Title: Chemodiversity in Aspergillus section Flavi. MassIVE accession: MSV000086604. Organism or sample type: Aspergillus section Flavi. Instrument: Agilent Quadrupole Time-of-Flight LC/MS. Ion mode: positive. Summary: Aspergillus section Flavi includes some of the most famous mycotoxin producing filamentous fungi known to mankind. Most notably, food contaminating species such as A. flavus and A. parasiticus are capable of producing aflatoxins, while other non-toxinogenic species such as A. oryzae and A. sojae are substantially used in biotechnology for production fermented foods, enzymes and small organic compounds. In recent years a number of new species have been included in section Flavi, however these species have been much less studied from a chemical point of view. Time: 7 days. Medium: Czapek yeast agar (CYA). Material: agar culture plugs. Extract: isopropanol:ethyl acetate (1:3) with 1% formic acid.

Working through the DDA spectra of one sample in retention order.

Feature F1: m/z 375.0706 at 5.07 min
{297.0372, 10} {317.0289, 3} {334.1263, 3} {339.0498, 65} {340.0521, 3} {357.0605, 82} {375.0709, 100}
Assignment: C18H15O9+; most likely C18H14O9 as [M+H]+. No structure assigned.

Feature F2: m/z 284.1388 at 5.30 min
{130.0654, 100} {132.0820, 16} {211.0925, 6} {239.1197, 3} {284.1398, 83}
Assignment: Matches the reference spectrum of cyclo(L-Trp-L-Pro). Formula C16H17N3O2, ion [M+H]+, structure O=C1NC(Cc2c[nH]c3ccccc23)C(=O)N2CCCC12. No standard was run, so an isomer is possible. Belongs to Carboxylic acids and derivatives.

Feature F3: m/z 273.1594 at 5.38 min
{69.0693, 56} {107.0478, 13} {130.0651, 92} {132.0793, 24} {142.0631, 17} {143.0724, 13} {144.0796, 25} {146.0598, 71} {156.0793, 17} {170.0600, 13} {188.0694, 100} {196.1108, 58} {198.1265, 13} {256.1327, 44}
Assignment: Fragment formulas: 188.0694 C11H10NO2+, 146.0598 C9H8NO+, 130.0651 C9H8N+, 69.0693 C5H9+. C16H21N2O2+; most likely C16H20N2O2 as [M+H]+. No structure assigned.
Ranked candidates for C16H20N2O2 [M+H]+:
3-(1H-indol-3-yl)-2-(3-methylbut-2-enylamino)propanoic acid, CC(C)=CCNC(Cc1c[nH]c2ccccc12)C(=O)O, p=0.10
CC(C)=CCc1cccc2[nH]cc(CC(N)C(=O)O)c12, p=0.03
other, p=0.87

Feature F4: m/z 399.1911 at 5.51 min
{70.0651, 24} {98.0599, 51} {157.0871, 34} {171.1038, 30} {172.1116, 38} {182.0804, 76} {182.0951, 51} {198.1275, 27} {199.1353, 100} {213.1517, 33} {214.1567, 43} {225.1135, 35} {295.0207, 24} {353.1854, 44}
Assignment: C22H27N2O5+; most likely C22H26N2O5 as [M+H]+. No structure assigned.

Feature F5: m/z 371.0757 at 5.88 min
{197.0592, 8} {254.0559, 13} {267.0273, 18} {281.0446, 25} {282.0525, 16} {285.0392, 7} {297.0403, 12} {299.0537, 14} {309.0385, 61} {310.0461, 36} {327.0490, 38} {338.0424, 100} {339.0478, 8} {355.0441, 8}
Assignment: C19H15O8+; most likely C19H14O8 as [M+H]+. No structure assigned.

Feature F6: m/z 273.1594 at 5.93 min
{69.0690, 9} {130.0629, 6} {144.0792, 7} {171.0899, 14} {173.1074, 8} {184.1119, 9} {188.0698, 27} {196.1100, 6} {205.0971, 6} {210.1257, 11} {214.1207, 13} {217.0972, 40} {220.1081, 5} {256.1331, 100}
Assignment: C16H21N2O2+; most likely C16H20N2O2 as [M+H]+. No structure assigned. Likely class: Indoles and derivatives.
Ranked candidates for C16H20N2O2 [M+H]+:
CC(C)=CCc1cccc2[nH]cc(CC(N)C(=O)O)c12, p=0.16
R-n-dmat, C=CC(C)(C)n1cc(CC(N)C(=O)O)c2ccccc21, p=0.12
2-amino-3-[1-(3-methylbut-2-enyl)indol-3-yl]propanoic acid, CC(C)=CCn1cc(CC(N)C(=O)O)c2ccccc21, p=0.04
7-(3-methylbut-2-enyl)-tryptophan, CC(C)=CCc1cccc2c(CC(N)C(=O)O)c[nH]c12, p=0.04
CC(C)=CCc1ccc2c(CC(N)C(=O)O)c[nH]c2c1, p=0.04
other, p=0.60

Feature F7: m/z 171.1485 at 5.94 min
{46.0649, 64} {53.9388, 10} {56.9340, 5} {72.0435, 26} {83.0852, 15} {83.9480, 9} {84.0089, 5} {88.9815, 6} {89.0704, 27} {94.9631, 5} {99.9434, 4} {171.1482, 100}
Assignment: 3-Cyclohexyl-1,1-dimethylurea, CN(C)C(=O)NC1CCCCC1 or a close isomer (C9H18N2O, [M+H]+). Likely class: Organic carbonic acids and derivatives.
Ranked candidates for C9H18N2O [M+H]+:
3-Cyclohexyl-1,1-dimethylurea, CN(C)C(=O)NC1CCCCC1, p=0.44
other, p=0.56

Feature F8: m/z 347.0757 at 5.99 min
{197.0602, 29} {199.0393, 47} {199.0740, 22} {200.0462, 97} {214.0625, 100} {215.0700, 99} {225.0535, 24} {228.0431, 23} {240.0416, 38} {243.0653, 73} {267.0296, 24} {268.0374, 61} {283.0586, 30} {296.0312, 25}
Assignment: C17H15O8+; most likely C17H14O8 as [M+H]+. No structure assigned.

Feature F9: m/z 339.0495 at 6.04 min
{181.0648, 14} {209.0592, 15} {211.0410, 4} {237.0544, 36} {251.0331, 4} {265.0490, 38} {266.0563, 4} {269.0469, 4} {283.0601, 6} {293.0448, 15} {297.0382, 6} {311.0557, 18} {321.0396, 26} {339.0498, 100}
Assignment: Peaks explained: 265.0490 C16H9O4+, 237.0544 C15H9O3+. C18H11O7+; most likely C18H10O7 as [M+H]+. No structure assigned.
Ranked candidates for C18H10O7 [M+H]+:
O=C1c2cc(O)c(O)c(O)c2C(=O)c2c1cc1cc(O)ccc1c2O (in silico), p=0.06
Cc1cc2cc3c(c(O)c2c(=O)o1)C(=O)c1c(O)cc(O)cc1C3=O, p=0.04
O=C1C2=CC=CC(=O)C2(O)C(=O)c2c1cc1c(c2O)C2C=COC2O1, p=0.04
other, p=0.86

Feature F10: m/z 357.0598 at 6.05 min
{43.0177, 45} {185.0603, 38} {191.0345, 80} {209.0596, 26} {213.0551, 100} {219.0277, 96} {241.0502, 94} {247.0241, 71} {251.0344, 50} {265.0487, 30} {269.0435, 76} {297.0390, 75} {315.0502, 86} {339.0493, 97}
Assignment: Precursor ion composition C18H13O8+; no structure assigned.

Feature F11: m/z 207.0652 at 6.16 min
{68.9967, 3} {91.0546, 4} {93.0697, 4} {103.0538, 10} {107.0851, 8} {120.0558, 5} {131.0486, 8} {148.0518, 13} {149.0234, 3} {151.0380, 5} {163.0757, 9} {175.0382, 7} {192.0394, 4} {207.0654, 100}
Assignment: C11H11O4+; most likely C11H10O4 as [M+H]+. No structure assigned.
Ranked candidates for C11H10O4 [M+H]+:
COc1cc(=O)oc2cc(O)cc(C)c12, p=0.07
2H-1-Benzopyran-2-one, 8-hydroxy-4-methoxy-5-methyl-, COc1cc(=O)oc2c(O)ccc(C)c12, p=0.03
other, p=0.90

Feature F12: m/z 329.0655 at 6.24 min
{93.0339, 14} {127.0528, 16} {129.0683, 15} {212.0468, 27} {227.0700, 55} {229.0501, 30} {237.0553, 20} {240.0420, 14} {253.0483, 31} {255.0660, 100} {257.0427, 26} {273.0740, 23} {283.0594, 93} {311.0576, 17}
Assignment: C17H13O7+; most likely C17H12O7 as [M+H]+. No structure assigned.
Ranked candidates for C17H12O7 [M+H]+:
Aflatoxin Q1, COc1cc2c(c3oc(=O)c4c(c13)C(O)CC4=O)C1C=COC1O2, p=0.47
Aflatoxin M1, COc1cc2c(c3oc(=O)c4c(c13)CCC4=O)C1(O)C=COC1O2, p=0.10
aflatoxin G1, COc1cc2c(c3oc(=O)c4c(c13)CCOC4=O)C1C=COC1O2, p=0.08
Aflatoxin B1 exo-8,9-epoxide, COc1cc2c(c3oc(=O)c4c(c13)CCC4=O)C1C(O2)OC2OC21, p=0.05
COc1cc2c(c3oc(=O)c4c(c13)C=CC4=O)C1CC(O)OC1O2 (in silico), p=0.03
other, p=0.27

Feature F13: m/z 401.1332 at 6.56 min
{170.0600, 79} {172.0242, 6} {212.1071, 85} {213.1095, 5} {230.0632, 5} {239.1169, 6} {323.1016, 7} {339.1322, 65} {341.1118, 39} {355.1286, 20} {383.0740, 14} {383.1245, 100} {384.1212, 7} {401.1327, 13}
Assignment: Fragments: 383.1245 C20H19N2O6+, 339.1322 C19H19N2O4+, 212.1071 C14H14NO+, 170.0600 C11H8NO+. C20H21N2O7+; most likely C20H20N2O7 as [M+H]+. No structure assigned.
Ranked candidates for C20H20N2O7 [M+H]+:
2-demethylsperadine F, CC(=O)C1(O)C(=O)N2C(C)(C)C3Cc4cccc5c4C4(OC1(O)C2(O)C34)C(=O)N5, p=0.06
Chrundudine H, CC1(O)OC23C(=O)OC45C(=O)Nc6cccc(c64)CC(C52)C(C)(C)N3C(=O)C1O, p=0.06
other, p=0.88

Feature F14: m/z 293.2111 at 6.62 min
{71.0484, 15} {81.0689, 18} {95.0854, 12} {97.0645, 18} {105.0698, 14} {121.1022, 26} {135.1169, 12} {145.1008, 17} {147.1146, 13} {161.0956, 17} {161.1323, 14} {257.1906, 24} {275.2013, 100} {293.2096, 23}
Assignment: The ion is C18H29O3+.

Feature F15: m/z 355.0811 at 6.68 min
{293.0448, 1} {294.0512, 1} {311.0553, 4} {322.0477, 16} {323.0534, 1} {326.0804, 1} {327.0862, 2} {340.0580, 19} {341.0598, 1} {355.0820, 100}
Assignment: Peaks explained: 327.0862 C18H15O6+, 311.0553 C17H11O6+. C19H15O7+; most likely C19H14O7 as [M+H]+. No structure assigned.
Ranked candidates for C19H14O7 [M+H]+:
COc1c2c(c3oc4cccc(O)c4c(=O)c3c1OC)C1C=COC1O2, p=0.16
COc1ccc(O)c2c(=O)c3c(OC)c4c(cc3oc12)C1C=COC1O4, p=0.07
COc1cccc2oc3c4c(c(O)c(OC)c3c(=O)c12)OC1OC=CC41 (in silico), p=0.06
COc1c(O)ccc2oc3c4c(cc(OC)c3c(=O)c12)OC1OC=CC41 (in silico), p=0.04
other, p=0.67

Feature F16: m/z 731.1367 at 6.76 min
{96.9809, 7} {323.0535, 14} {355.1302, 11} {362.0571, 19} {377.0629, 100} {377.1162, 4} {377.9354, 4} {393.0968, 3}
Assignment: C38H28NaO14+; most likely C19H14O7 as [2M+Na]+. No structure assigned. Another ion of the same compound would help confirm this.

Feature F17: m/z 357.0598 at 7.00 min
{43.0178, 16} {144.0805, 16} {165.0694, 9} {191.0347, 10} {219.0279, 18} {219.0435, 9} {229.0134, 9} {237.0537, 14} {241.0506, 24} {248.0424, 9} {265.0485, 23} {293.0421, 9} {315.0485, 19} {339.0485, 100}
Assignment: Main product ions: 339.0485 C18H11O7+, 315.0485 C16H11O7+, 265.0485 C16H9O4+, 237.0537 C15H9O3+, 219.0279 C11H7O5+, 43.0178 C2H3O+. The ion is C18H13O8+.

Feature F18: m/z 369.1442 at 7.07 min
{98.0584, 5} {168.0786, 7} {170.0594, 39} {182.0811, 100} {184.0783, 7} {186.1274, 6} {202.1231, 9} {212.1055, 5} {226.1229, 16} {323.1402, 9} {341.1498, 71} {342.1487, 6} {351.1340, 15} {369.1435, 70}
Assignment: Assigned ions: 341.1498 C19H21N2O4+, 226.1229 C15H16NO+, 182.0811 C9H12NO3+, 170.0594 C11H8NO+. C20H21N2O5+; most likely C20H20N2O5 as [M+H]+. No structure assigned.

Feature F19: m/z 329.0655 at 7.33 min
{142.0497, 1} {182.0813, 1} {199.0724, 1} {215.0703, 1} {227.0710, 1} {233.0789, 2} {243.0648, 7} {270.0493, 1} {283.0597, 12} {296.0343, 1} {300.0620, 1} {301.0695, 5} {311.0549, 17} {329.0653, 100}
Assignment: Fragments: 311.0549 C17H11O6+, 301.0695 C16H13O6+, 283.0597 C16H11O5+, 243.0648 C14H11O4+, 227.0710 C14H11O3+, 215.0703 C13H11O3+. C17H13O7+; most likely C17H12O7 as [M+H]+. No structure assigned. Likely class: Coumarins and derivatives.
Ranked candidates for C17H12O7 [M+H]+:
aflatoxin G1, COc1cc2c(c3oc(=O)c4c(c13)CCOC4=O)C1C=COC1O2, p=0.22
Aflatoxin M1, COc1cc2c(c3oc(=O)c4c(c13)CCC4=O)C1(O)C=COC1O2, p=0.21
Aflatoxin Q1, COc1cc2c(c3oc(=O)c4c(c13)C(O)CC4=O)C1C=COC1O2, p=0.16
Aflatoxin B1 exo-8,9-epoxide, COc1cc2c(c3oc(=O)c4c(c13)CCC4=O)C1C(O2)OC2OC21, p=0.05
other, p=0.36

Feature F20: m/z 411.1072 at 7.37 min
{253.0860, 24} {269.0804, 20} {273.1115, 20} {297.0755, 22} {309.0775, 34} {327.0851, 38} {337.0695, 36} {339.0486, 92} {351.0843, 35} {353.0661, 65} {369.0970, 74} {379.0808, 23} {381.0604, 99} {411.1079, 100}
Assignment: C22H19O8+; most likely C22H18O8 as [M+H]+. No structure assigned. Likely class: Coumarins and derivatives.

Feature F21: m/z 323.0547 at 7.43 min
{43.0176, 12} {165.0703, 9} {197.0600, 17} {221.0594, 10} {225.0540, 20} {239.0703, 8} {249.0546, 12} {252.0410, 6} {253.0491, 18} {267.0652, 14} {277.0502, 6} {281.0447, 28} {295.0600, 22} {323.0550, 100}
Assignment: Fragment formulas: 295.0600 C17H11O5+, 281.0447 C16H9O5+. The ion is C18H11O6+.

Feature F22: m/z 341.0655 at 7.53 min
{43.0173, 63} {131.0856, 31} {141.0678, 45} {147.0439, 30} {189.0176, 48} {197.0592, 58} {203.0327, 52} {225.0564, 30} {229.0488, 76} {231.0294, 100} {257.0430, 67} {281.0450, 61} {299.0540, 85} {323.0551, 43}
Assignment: Assigned ions: 299.0540 C16H11O6+, 281.0450 C16H9O5+, 257.0430 C14H9O5+, 231.0294 C12H7O5+, 229.0488 C13H9O4+, 43.0173 C2H3O+. C18H13O7+; most likely C18H12O7 as [M+H]+. No structure assigned.

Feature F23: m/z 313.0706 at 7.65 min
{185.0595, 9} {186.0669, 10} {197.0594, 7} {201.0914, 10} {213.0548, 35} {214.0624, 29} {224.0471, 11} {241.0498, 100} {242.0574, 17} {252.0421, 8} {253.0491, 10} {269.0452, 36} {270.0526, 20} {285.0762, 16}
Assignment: [M+H]+ of Aflatoxin b1 (C17H12O6); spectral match. COc1cc2c(c3oc(=O)c4c(c13)CCC4=O)C1C=COC1O2 Stereochemistry is not determined.

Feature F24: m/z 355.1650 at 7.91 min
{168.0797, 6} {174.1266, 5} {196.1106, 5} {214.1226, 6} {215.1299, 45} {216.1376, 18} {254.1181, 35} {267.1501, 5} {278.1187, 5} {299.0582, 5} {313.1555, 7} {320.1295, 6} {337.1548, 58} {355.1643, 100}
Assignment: The ion is C20H23N2O4+.

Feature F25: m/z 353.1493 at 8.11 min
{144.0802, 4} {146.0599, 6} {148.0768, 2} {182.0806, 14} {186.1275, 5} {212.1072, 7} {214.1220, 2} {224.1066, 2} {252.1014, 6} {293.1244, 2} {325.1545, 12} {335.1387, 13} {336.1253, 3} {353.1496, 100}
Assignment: Fragments: 335.1387 C20H19N2O3+, 325.1545 C19H21N2O3+, 252.1014 C16H14NO2+, 212.1072 C14H14NO+, 182.0806 C9H12NO3+, 146.0599 C9H8NO+. C20H21N2O4+; most likely C20H20N2O4 as [M+H]+. No structure assigned.

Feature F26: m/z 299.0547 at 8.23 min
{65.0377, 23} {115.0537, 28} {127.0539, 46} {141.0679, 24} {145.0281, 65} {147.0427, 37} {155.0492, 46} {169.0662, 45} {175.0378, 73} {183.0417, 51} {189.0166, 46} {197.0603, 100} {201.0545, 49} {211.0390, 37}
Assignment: Main product ions: 201.0545 C12H9O3+, 197.0603 C13H9O2+, 175.0378 C10H7O3+, 155.0492 C11H7O+, 145.0281 C9H5O2+, 127.0539 C10H7+. The ion is C16H11O6+.

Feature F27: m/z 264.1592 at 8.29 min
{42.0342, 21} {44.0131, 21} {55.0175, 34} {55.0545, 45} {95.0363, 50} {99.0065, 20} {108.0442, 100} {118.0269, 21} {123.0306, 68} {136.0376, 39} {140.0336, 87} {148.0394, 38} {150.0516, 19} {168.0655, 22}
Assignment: C15H22NO3+; most likely C15H21NO3 as [M+H]+. No structure assigned.
Ranked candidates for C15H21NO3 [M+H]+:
Pyridoxatin, C=CC1CC(C)CC(C)C1c1c(O)ccn(O)c1=O, p=0.48
C=C(C)C1CCC(C)CC1c1c(O)ccn(O)c1=O, p=0.06
CC1CCC2C(C1)c1c(ccn(O)c1=O)OC2(C)C, p=0.06
other, p=0.40

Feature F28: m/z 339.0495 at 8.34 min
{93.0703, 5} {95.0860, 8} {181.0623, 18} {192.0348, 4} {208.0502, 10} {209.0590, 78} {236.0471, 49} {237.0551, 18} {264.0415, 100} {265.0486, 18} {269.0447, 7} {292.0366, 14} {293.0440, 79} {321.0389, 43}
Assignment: Fragment formulas: 293.0440 C17H9O5+, 269.0447 C15H9O5+, 265.0486 C16H9O4+, 237.0551 C15H9O3+, 209.0590 C14H9O2+. C18H11O7+; most likely C18H10O7 as [M+H]+. No structure assigned.

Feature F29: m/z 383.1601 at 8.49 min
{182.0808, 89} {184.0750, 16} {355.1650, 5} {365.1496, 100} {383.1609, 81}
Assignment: C21H23N2O5+; most likely C21H22N2O5 as [M+H]+. No structure assigned.
Ranked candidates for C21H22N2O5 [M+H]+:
3-hydroxysperadine A, CC(O)=C1C(=O)C2C3C(Cc4cccc5c4C3(O)C(=O)N5C)C(C)(C)N2C1=O, p=0.50
other, p=0.50

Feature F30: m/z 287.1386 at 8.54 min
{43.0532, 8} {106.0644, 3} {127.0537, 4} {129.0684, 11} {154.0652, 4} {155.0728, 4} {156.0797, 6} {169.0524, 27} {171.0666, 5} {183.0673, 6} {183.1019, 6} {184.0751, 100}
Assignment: The ion is best explained as C16H19N2O3+.
